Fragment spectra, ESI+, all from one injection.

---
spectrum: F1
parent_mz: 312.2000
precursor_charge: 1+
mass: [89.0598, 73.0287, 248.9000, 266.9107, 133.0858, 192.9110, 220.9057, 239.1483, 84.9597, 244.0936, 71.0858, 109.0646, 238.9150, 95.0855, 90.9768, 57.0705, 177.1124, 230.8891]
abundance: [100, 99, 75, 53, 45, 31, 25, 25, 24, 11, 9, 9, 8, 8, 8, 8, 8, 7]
ion: ["C4H9O2+", "C3H5O2+", null, null, "C6H13O3+", null, null, "C10H23O6+ (loss of C3H7NO)", null, null, "C5H11+", "C7H9O+", null, "C7H11+", null, "C4H9+", "C8H17O4+", null]
-> C13H30NO7+; most likely C13H26O7 as [M+NH4]+. No structure assigned. Estimated probability 0.90. Elutes at 8.3 min.
Structure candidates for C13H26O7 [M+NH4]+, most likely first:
- 17% O=CCCOCCOCCOCCOCCOCCO (in silico)
- 6% OCCOCCOCCOCCOCCOCC1CO1
- 77% none of these

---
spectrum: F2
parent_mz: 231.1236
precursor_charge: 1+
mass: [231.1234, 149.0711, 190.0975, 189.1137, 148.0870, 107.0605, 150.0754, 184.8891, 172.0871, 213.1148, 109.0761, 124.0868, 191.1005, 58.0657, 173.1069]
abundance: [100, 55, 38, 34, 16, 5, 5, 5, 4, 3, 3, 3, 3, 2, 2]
ion: ["C12H15N4O+ (precursor)", "C8H9N2O+ (loss of C4H6N2)", "C10H12N3O+ (loss of C2H3N)", "C10H13N4+ (loss of C2H2O)", "C8H10N3+ (loss of C4H5NO)", "C6H7N2+", null, null, "C10H10N3+ (loss of C2H5NO)", null, "C6H9N2+", "C6H10N3+", null, "C3H8N+", null]
-> Composition C12H15N4O+; not identified further. Estimated probability 0.99. Elutes at 7.7 min.

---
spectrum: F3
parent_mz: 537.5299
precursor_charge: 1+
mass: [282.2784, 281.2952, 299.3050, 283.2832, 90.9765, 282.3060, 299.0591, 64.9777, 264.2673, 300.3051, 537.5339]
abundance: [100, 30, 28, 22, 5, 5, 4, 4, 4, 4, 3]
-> Not annotated. Elutes at 7.5 min.

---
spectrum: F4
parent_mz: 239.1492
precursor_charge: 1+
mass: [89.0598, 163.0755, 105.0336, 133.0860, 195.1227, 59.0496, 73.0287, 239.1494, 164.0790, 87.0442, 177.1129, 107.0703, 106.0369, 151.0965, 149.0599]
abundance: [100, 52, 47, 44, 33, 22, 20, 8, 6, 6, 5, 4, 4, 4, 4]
ion: ["C4H9O2+", null, "C7H5O+", "C6H13O3+", "C8H19O5+ (loss of C2H4O)", "C3H7O+", "C3H5O2+", "C10H23O6+ (precursor)", null, "C4H7O2+", "C8H17O4+ (loss of C2H6O2)", "C4H11O3+", null, "C6H15O4+ (loss of C4H8O2)", null]
-> Composition C10H23O6+; not identified further. Possibly formed in the source. Estimated probability 1.00. Elutes at 8.4 min.

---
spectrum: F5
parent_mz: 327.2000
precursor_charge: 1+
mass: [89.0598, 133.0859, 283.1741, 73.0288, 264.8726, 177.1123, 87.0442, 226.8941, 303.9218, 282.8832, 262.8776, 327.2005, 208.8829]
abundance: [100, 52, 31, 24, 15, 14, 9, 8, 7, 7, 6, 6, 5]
ion: ["C4H9O2+", "C6H13O3+", "C12H27O7+ (loss of C2H4O)", "C3H5O2+", null, "C8H17O4+", "C4H7O2+", null, null, null, null, "C14H31O8+ (precursor)", null]
-> [M+H]+ of C14H30O8: heptaethylene glycol, OCCOCCOCCOCCOCCOCCOCCO, or an isomer much like it. Class: Organooxygen compounds. Estimated probability 0.94. Elutes at 8.0 min.
Structure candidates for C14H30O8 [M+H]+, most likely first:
- 48% heptaethylene glycol, OCCOCCOCCOCCOCCOCCOCCO
- 52% none of these

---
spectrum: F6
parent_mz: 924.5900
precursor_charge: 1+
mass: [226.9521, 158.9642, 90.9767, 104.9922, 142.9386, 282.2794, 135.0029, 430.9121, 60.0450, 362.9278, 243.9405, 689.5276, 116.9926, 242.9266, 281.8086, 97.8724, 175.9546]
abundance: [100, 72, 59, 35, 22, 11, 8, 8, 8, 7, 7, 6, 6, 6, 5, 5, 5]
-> Unassigned. Elutes at 7.7 min.

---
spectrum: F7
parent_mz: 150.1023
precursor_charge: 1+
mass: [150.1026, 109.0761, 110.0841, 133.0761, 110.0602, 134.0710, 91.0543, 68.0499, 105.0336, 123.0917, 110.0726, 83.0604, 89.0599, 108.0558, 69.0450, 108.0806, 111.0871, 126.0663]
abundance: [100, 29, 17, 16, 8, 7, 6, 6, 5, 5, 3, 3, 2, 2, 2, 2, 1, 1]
ion: ["C8H12N3+ (precursor)", "C6H9N2+ (loss of C2H3N)", null, "C8H9N2+ (loss of NH3)", null, "C7H8N3+ (loss of CH4)", "C7H7+ (loss of CH5N3)", "C4H6N+ (loss of C4H6N2)", null, "C7H11N2+ (loss of HCN)", null, "C4H7N2+ (loss of C4H5N)", null, "C5H6N3+ (loss of C3H6)", "C3H5N2+ (loss of C5H7N)", "C7H10N+ (loss of CH2N2)", null, null]
-> Composition C8H12N3+; not identified further. Estimated probability 1.00. Elutes at 7.6 min.

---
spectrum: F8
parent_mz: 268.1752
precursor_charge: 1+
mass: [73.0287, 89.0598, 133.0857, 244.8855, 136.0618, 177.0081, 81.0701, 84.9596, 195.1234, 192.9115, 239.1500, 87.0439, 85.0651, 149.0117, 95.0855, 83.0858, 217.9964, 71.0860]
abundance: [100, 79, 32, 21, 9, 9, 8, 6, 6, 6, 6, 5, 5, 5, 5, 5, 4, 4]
ion: ["C3H5O2+", "C4H9O2+", "C6H13O3+", null, null, null, "C6H9+", null, "C8H19O5+ (loss of C3H7NO)", null, "C10H23O6+ (loss of CH3N)", "C4H7O2+", "C5H9O+", null, "C7H11+", "C6H11+", null, "C5H11+"]
-> Composition C11H26NO6+; not identified further. Estimated probability 0.96. Elutes at 8.2 min.
Structure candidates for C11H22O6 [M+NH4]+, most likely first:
- 25% 3-[2-[2-[2-(2-hydroxyethoxy)ethoxy]ethoxy]ethoxy]propanal, O=CCCOCCOCCOCCOCCO
- 6% CCOCCOCCOCCOCCOC=O (in silico)
- 3% 2-[2-[2-[2-(oxiran-2-ylmethoxy)ethoxy]ethoxy]ethoxy]ethanol, OCCOCCOCCOCCOCC1CO1
- 66% none of these

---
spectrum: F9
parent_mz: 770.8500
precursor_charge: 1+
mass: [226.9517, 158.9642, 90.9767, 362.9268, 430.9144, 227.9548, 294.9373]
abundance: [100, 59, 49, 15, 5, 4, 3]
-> Unassigned. Elutes at 7.7 min.

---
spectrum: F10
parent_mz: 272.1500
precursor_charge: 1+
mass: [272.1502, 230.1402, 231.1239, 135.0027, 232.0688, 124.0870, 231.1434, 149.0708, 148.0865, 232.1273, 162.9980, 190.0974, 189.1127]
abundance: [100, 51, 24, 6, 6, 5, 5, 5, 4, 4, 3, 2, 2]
ion: ["C14H18N5O+ (precursor)", "C12H16N5+ (loss of C2H2O)", "C12H15N4O+ (loss of C2H3N)", null, null, "C6H10N3+", null, "C8H9N2O+", "C8H10N3+", null, null, null, null]
-> Composition C14H18N5O+; not identified further. This ion alone may not settle the call. Estimated probability 0.97. Elutes at 7.7 min.

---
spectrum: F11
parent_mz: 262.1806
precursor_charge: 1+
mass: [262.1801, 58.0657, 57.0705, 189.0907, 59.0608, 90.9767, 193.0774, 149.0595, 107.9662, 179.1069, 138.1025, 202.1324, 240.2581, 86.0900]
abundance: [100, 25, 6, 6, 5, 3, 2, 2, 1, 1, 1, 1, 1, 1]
ion: ["C16H24NO2+ (precursor)", "C3H8N+", "C4H9+", "C12H13O2+ (loss of C4H11N)", null, null, null, "C9H9O2+", null, "C11H15O2+ (loss of C5H9N)", null, null, null, null]
-> Composition C16H24NO2+; not identified further. Estimated probability 1.00. Elutes at 7.4 min.

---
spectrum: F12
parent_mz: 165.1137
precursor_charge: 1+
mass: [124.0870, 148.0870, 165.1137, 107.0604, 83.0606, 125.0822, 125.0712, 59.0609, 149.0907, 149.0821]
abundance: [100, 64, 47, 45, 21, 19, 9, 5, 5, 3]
ion: ["C6H10N3+ (loss of C2H3N)", "C8H10N3+ (loss of NH3)", "C8H13N4+ (precursor)", "C6H7N2+ (loss of C2H6N2)", "C4H7N2+ (loss of C4H6N2)", "C5H9N4+ (loss of C3H4)", null, "C2H7N2+", null, null]
-> Composition C8H13N4+; not identified further. Estimated probability 1.00. Elutes at 7.7 min.

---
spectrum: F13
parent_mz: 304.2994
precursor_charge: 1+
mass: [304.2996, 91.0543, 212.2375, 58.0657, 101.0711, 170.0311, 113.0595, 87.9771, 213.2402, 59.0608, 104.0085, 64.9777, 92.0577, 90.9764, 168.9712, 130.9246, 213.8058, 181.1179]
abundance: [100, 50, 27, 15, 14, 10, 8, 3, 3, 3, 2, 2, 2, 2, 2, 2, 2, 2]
ion: ["C21H38N+ (precursor)", "C7H7+", "C14H30N+ (loss of C7H8)", "C3H8N+", null, null, null, null, null, null, null, null, null, null, null, null, null, null]
-> [M]+ of C21H38N: Benzododecinium, CCCCCCCCCCCC[N+](C)(C)Cc1ccccc1, or an isomer much like it. Class: Benzene and substituted derivatives. Estimated probability 0.95. Elutes at 7.6 min.
Structure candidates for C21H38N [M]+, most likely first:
- 95% Benzododecinium, CCCCCCCCCCCC[N+](C)(C)Cc1ccccc1
- 5% none of these

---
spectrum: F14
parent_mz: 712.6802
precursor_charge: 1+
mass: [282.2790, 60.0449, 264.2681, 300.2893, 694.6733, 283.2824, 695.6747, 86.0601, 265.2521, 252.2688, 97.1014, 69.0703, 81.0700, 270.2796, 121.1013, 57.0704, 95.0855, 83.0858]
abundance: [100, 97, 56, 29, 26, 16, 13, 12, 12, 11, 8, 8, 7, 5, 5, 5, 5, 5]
ion: ["C18H36NO+", "C2H6NO+", "C18H34N+", "C18H38NO2+", "C44H88NO4+ (loss of H2O)", null, null, "C4H8NO+", "C18H33O+", "C17H34N+", "C7H13+", "C5H9+", "C6H9+", "C17H36NO+", "C9H13+", "C4H9+", "C7H11+", "C6H11+"]
-> Composition C44H90NO5+; not identified further. Class: Sphingolipids. Estimated probability 0.99. Elutes at 7.5 min.

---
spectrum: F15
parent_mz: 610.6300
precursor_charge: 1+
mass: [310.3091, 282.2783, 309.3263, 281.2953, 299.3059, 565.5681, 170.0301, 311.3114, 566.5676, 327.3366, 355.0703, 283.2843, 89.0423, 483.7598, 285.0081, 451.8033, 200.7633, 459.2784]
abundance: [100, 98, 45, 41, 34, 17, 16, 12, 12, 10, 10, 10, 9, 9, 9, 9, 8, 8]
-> No annotation. Elutes at 7.2 min.

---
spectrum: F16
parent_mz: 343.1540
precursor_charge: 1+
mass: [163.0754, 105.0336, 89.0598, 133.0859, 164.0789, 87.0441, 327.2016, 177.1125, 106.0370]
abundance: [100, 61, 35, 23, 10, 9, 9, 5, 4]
ion: ["C10H11O2+", "C7H5O+", null, null, null, "C4H7O2+", null, null, null]
-> Composition C20H23O5+; not identified further. Estimated probability 1.00. Elutes at 8.9 min.

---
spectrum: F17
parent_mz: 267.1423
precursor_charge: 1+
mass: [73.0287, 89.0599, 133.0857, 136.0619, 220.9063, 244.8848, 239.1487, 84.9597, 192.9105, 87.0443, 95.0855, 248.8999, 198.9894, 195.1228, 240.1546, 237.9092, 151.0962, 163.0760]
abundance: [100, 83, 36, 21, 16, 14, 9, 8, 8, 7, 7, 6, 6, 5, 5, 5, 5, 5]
ion: ["C3H5O2+", "C4H9O2+", "C6H13O3+", null, null, null, "C10H23O6+ (loss of CO)", null, null, "C4H7O2+", "C7H11+", null, null, "C8H19O5+ (loss of C3H4O2)", null, null, "C6H15O4+", "C10H11O2+"]
-> C11H23O7+; most likely C11H22O7 as [M+H]+. No structure assigned. Class: Carboxylic acids and derivatives. Estimated probability 0.95. Elutes at 8.6 min.
Structure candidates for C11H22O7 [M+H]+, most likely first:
- 22% O=COCCOCCOCCOCCOCCO (in silico)
- 78% none of these

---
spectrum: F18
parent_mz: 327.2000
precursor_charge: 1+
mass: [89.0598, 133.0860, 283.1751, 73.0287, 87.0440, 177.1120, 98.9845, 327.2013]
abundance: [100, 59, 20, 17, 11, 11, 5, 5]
ion: ["C4H9O2+", "C6H13O3+", "C12H27O7+ (loss of C2H4O)", "C3H5O2+", "C4H7O2+", "C8H17O4+", null, "C14H31O8+ (precursor)"]
-> [M+H]+ of C14H30O8: heptaethylene glycol, OCCOCCOCCOCCOCCOCCOCCO, or an isomer much like it. Class: Organooxygen compounds. Estimated probability 0.96. Elutes at 8.3 min.
Structure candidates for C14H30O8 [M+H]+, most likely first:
- 50% heptaethylene glycol, OCCOCCOCCOCCOCCOCCOCCO
- 50% none of these

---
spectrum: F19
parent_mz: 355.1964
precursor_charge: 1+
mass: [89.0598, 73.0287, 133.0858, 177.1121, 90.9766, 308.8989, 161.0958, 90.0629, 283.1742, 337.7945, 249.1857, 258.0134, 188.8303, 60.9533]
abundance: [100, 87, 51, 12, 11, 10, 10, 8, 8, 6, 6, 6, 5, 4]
ion: ["C4H9O2+", "C3H5O2+", "C6H13O3+", "C8H17O4+", null, null, "C11H13O+", null, "C12H27O7+ (loss of C3H4O2)", null, null, null, null, null]
-> C15H31O9+; most likely C15H30O9 as [M+H]+. No structure assigned. Class: Carboxylic acids and derivatives. Estimated probability 0.96. Elutes at 8.7 min.
Structure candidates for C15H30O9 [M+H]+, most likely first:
- 22% O=COCCOCCOCCOCCOCCOCCOCCO (in silico)
- 78% none of these

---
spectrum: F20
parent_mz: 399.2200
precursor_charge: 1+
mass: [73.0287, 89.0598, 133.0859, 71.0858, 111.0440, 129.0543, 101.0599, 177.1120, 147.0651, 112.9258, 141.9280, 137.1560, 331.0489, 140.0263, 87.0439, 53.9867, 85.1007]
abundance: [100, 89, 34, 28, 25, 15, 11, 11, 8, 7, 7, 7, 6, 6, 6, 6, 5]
ion: ["C3H5O2+", "C4H9O2+", "C6H13O3+", "C5H11+", "C6H7O2+", "C6H9O3+", "C5H9O2+", "C8H17O4+", "C6H11O4+", null, null, null, null, null, "C4H7O2+", null, "C6H13+"]
-> C17H35O10+; most likely C17H34O10 as [M+H]+. No structure assigned. Estimated probability 0.90. Elutes at 8.4 min.
Structure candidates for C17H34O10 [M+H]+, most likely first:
- 17% O=COCCOCCOCCOCCOCCOCCOCCOCCO (in silico)
- 15% O=C(O)CCOCCOCCOCCOCCOCCOCCOCCO
- 68% none of these

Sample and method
Sample origin: Homo sapiens
Mass spectrometer: Q Exactive
Time: day 4
Extract: ethanol-water (9:1)
Method: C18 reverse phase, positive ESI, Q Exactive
Material: feces
